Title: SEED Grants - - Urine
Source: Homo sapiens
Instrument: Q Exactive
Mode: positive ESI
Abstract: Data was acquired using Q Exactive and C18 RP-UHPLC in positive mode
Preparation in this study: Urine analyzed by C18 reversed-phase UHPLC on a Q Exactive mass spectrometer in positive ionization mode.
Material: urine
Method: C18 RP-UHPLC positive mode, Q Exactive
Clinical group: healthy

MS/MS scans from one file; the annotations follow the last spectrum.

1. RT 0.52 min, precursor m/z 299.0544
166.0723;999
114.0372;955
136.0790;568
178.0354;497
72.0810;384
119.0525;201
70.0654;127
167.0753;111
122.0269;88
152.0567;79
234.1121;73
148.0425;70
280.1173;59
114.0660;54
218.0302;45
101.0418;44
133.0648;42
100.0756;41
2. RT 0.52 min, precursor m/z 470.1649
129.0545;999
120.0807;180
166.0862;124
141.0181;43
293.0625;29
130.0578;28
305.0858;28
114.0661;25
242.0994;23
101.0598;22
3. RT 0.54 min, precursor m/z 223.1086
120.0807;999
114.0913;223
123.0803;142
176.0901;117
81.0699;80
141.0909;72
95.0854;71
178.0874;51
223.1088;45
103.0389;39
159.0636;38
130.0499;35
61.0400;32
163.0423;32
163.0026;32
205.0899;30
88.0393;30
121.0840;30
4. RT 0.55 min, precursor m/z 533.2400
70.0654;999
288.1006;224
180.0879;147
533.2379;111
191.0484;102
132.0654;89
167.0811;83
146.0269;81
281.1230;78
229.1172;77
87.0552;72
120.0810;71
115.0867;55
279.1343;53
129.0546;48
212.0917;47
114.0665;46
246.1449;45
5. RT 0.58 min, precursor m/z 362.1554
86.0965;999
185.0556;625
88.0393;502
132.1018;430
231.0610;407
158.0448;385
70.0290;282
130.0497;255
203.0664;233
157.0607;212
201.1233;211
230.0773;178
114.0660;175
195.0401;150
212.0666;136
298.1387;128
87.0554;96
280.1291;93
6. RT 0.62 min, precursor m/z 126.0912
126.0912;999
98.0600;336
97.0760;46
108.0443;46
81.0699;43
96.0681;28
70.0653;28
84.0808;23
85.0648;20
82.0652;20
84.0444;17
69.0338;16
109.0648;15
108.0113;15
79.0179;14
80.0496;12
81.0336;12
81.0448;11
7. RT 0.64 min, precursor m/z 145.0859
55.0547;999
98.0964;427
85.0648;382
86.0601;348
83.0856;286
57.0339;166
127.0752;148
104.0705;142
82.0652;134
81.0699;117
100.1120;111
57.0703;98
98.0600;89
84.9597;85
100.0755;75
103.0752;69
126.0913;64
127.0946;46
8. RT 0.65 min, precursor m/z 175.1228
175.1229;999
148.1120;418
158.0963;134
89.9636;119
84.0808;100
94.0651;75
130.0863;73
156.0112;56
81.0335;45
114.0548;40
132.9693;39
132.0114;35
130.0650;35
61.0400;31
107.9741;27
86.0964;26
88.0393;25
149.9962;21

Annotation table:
1 (299.0544): Likely formula C9H18N2O3S3 ([M+H]+, ion C9H19N2O3S3+). Likely class: Carboxylic acids and derivatives.
Structure candidates for C9H18N2O3S3 [M+H]+, most likely first: Sulforaphane-cysteine, C[S+]([O-])CCCCNC(=S)SCC(N)C(=O)O (0.53); none of these (0.47)
2 (470.1649): Tentative composition C21H28NO11+.
3 (223.1086): Likely formula C11H14N2O3 ([M+H]+, ion C11H15N2O3+). Likely class: Carboxylic acids and derivatives.
4 (533.2400): Likely formula C21H36N6O8S ([M+H]+, ion C21H37N6O8S+). Likely class: Polypeptides.
5 (362.1554): Likely formula C14H23N3O8 ([M+H]+, ion C14H24N3O8+). Likely class: Polypeptides.
Structure candidates for C14H23N3O8 [M+H]+, most likely first: Asp-Asp-Leu, CC(C)CC(NC(=O)C(CC(=O)O)NC(=O)C(N)CC(=O)O)C(=O)O (0.14); Asp-Asp-Ile, CCC(C)C(NC(=O)C(CC(=O)O)NC(=O)C(N)CC(=O)O)C(=O)O (0.13); none of these (0.73)
6 (126.0912): Composition C7H12NO+; not identified further. May be an in-source fragment.
7 (145.0859): Composition C7H13O3+; not identified further.
8 (175.1228): Composition C11H15N2+; not identified further. May be an in-source fragment.
